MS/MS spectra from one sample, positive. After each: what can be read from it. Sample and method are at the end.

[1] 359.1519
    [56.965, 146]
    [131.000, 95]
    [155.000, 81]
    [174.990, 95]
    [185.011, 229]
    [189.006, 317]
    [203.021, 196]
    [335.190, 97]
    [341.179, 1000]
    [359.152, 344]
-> No annotation. RT 6.5 min.

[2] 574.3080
    [70.066, 249] "C4H8N+"
    [84.045, 137] "C4H6NO+"
    [86.097, 1000] "C5H12N+"
    [102.055, 202] "C4H8NO2+"
    [129.103, 112] "C6H13N2O+"
    [173.093, 203] "C7H13N2O3+"
    [183.077, 126] "C8H11N2O3+"
    [201.087, 366] "C8H13N2O4+"
    [243.134, 411] "C11H19N2O4+"
    [296.161, 112] "C14H22N3O4+"
-> Likely formula C25H43N5O10 ([M+H]+, ion C25H44N5O10+). Estimated probability 1.00. RT 3.0 min.
Candidates for C25H43N5O10 [M+H]+, with the chance of each: CC(C)CC(NC(=O)C(CCC(=O)O)NC(=O)C(CC(C)C)NC(=O)C(C)NC(=O)C(N)CCC(=O)O)C(=O)O (in silico), p=0.07; CCC(C)C(NC(=O)C(CCC(=O)O)NC(=O)C(CC(C)C)NC(=O)C(C)NC(=O)C(N)CCC(=O)O)C(=O)O (in silico), p=0.03; something else, p=0.90

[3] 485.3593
    [61.963, 46]
    [65.889, 51]
    [70.066, 93] "C4H8N+"
    [84.082, 58] "C5H10N+"
    [102.091, 1000] "C5H12NO+"
    [302.197, 105] "C15H28NO5+"
    [485.360, 412] "precursor"
-> Likely formula C26H48N2O6 ([M+H]+, ion C26H49N2O6+). Estimated probability 0.92. RT 1.2 min.
Candidates for C26H48N2O6 [M+H]+, with the chance of each: CC1(C)CC(OC(=O)CCC(=O)OC2CC(C)(C)N(CCO)C(C)(C)C2)CC(C)(C)N1CCO, p=0.45; CC1(C)CC(C(CC(=O)O)(C(=O)O)C2CC(C)(C)N(CCO)C(C)(C)C2)CC(C)(C)N1CCO, p=0.09; CCON1C(C)(C)CC(OC(=O)CCC(=O)OC2CC(C)(C)N(OCC)C(C)(C)C2)CC1(C)C, p=0.09; CON1C(C)(C)CC(OC(=O)CCCCC(=O)OC2CC(C)(C)N(OC)C(C)(C)C2)CC1(C)C, p=0.06; CC(O)N1C(C)(C)CC(OC(=O)CCC(=O)OC2CC(C)(C)N(C(C)O)C(C)(C)C2)CC1(C)C, p=0.04; something else, p=0.27

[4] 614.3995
    [55.935, 129]
    [90.948, 84]
    [183.982, 85]
    [275.073, 158]
    [277.088, 207] "C16H10FN4+"
    [278.097, 132]
    [295.099, 153]
    [332.144, 194]
    [334.159, 1000] "C25H20N+"
    [335.166, 134] "C20H20FN4+"
-> C35H54ClFN5O+ fits the precursor and fragments; [M+H]+ of C35H53ClFN5O. Structure not assigned. RT 7.8 min.

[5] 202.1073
    [73.029, 131] "C3H5O2+"
    [86.097, 230] "C5H12N+"
    [98.024, 185] "C4H4NO2+"
    [112.112, 147] "C7H14N+ (loss of C2H2O4)"
    [116.034, 297] "C4H6NO3+ (loss of C5H10O)"
    [124.076, 319] "C7H10NO+ (loss of C2H6O3)"
    [129.139, 134]
    [142.086, 315] "C7H12NO2+ (loss of C2H4O2)"
    [184.097, 331] "C9H14NO3+ (loss of H2O)"
    [202.108, 1000] "precursor"
-> The ion is C9H16NO4+. Class: Organooxygen compounds. Estimated probability 1.00. RT 0.5 min.

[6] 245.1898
    [85.101, 85] "C6H13+"
    [105.070, 181] "C8H9+"
    [117.070, 122] "C9H9+"
    [119.086, 88] "C9H11+"
    [131.086, 177] "C10H11+"
    [147.081, 138] "C10H11O+ (loss of C7H14)"
    [161.133, 163] "C12H17+ (loss of C5H8O)"
    [201.164, 201] "C15H21+ (loss of C2H4O)"
    [227.180, 106] "C17H23+ (loss of H2O)"
    [245.190, 1000] "precursor"
-> The ion is C17H25O+. Estimated probability 1.00. RT 5.7 min.
Candidates for C17H26O2 [M+H-H2O]+, with the chance of each: 5-(4-hexylphenyl)pentanoic acid, CCCCCCc1ccc(CCCCC(=O)O)cc1, p=0.06; 6-(4-pentylphenyl)hexanoic acid, CCCCCc1ccc(CCCCCC(=O)O)cc1, p=0.05; something else, p=0.89

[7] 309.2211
    [81.070, 42] "C6H9+"
    [104.107, 45]
    [121.101, 40] "C9H13+"
    [159.081, 46] "C11H11O+"
    [211.148, 33] "C16H19+ (loss of C6H10O)"
    [221.132, 41]
    [249.164, 48] "C19H21+ (loss of C3H8O)"
    [265.196, 37] "C20H25+ (loss of C2H4O)"
    [291.211, 279] "C22H27+ (loss of H2O)"
    [309.221, 1000] "precursor"
-> Ion formula probably C22H29O+. Estimated probability 0.70. RT 6.4 min.

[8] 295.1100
    [85.011, 423] "C4H5S+"
    [86.097, 49] "C5H12N+"
    [102.037, 1000] "C4H8NS+"
    [120.081, 597] "C8H10N+"
    [146.096, 171] "C10H12N+"
    [166.087, 540] "C9H12NO2+"
    [192.102, 374] "C11H14NO2+"
    [206.064, 192] "C11H12NOS+ (loss of C3H7NO2)"
    [249.106, 90] "C13H17N2OS+ (loss of CH2O2)"
    [295.110, 287] "precursor"
-> Likely formula C14H18N2O3S ([M+H]+, ion C14H19N2O3S+). Class: Carboxylic acids and derivatives. Estimated probability 0.91. RT 3.0 min.
Candidates for C14H18N2O3S [M+H]+, with the chance of each: CC1NC(C(=O)NC(Cc2ccccc2)C(=O)O)CS1, p=0.20; something else, p=0.80

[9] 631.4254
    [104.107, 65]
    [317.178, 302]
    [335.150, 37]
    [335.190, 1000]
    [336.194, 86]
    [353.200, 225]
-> Unknown. RT 6.3 min.

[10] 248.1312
    [57.034, 43] "C3H5O+"
    [67.055, 77] "C5H7+"
    [84.960, 96]
    [94.070, 37]
    [109.101, 90] "C8H13+"
    [122.027, 600] "C3H8NO2S+"
    [127.112, 435] "C8H15O+"
    [149.826, 38]
    [159.084, 1000] "C8H15OS+ (loss of C3H7NO2)"
    [192.911, 103]
-> Likely formula C11H21NO3S ([M+H]+, ion C11H22NO3S+). Class: Carboxylic acids and derivatives. Estimated probability 0.99. RT 3.0 min.
Candidates for C11H21NO3S [M+H]+, with the chance of each: CCCCCC(=O)CCSCC(N)C(=O)O (in silico), p=0.10; something else, p=0.90

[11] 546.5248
    [64.978, 27]
    [78.060, 28]
    [82.066, 30]
    [96.912, 26]
    [196.961, 33]
    [252.269, 56] "C17H34N+"
    [264.269, 1000] "C18H34N+"
    [265.272, 119]
    [282.280, 200] "C18H36NO+"
    [370.394, 36]
-> Lipid: Cer 18:1;O2/18:1 (C36H69NO3, [M+H-H2O]+). RT 10.3 min.

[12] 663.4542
    [57.071, 97]
    [281.986, 50]
    [288.853, 55]
    [327.079, 153]
    [383.142, 274] "C22H24O4P+"
    [439.206, 500] "C26H32O4P+"
    [495.267, 1000] "C30H40O4P+"
    [496.271, 86]
    [551.328, 434] "C34H48O4P+"
    [607.393, 242] "C38H56O4P+ (loss of C4H8)"
-> C42H63O4P, [M+H]+: Tris(2,4-di-tert-butylphenyl)phosphate or an isomer (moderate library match). CC(C)(C)c1ccc(OP(=O)(Oc2ccc(C(C)(C)C)cc2C(C)(C)C)Oc2ccc(C(C)(C)C)cc2C(C)(C)C)c(C(C)(C)C)c1. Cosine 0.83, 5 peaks. RT 10.4 min.

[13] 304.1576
    [81.070, 108] "C6H9+"
    [87.026, 85] "C4H7S+"
    [97.011, 268] "C5H5S+"
    [121.101, 83] "C9H13+"
    [182.154, 362] "C11H20NO+"
    [223.115, 316] "C13H19OS+ (loss of CH7NO3)"
    [240.142, 396] "C13H22NOS+ (loss of CH2O2 + H2O)"
    [258.152, 345] "C13H24NO2S+ (loss of CH2O2)"
    [286.147, 376] "C14H24NO3S+ (loss of H2O)"
    [304.158, 1000] "precursor"
-> Ion formula probably C14H26NO4S+. Estimated probability 0.78. RT 3.5 min.
Candidates for C14H25NO4S [M+H]+, with the chance of each: O=C(O)CCCCCCCCCC1NC(C(=O)O)CS1 (in silico), p=0.18; something else, p=0.82

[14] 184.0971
    [60.081, 143] "C3H10N+"
    [86.097, 875] "C5H12N+ (loss of C4H2O3)"
    [95.049, 214] "C6H7O+ (loss of C3H7NO2)"
    [124.076, 1000] "C7H10NO+ (loss of C2H4O2)"
    [125.000, 419]
    [131.070, 45] "C6H11O3+ (loss of C3H3N)"
    [142.086, 199] "C7H12NO2+ (loss of C2H2O)"
    [166.086, 130] "C9H12NO2+ (loss of H2O)"
    [178.970, 122]
    [184.097, 728] "precursor"
-> The ion is C9H14NO3+. Estimated probability 1.00. RT 0.5 min.

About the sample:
Sample origin: Mus musculus
Acquired on: Q Exactive
Extract: methanol-water (1:1)
Method: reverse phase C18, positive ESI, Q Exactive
Data set: ABX 3D Mouse Plates 1-16
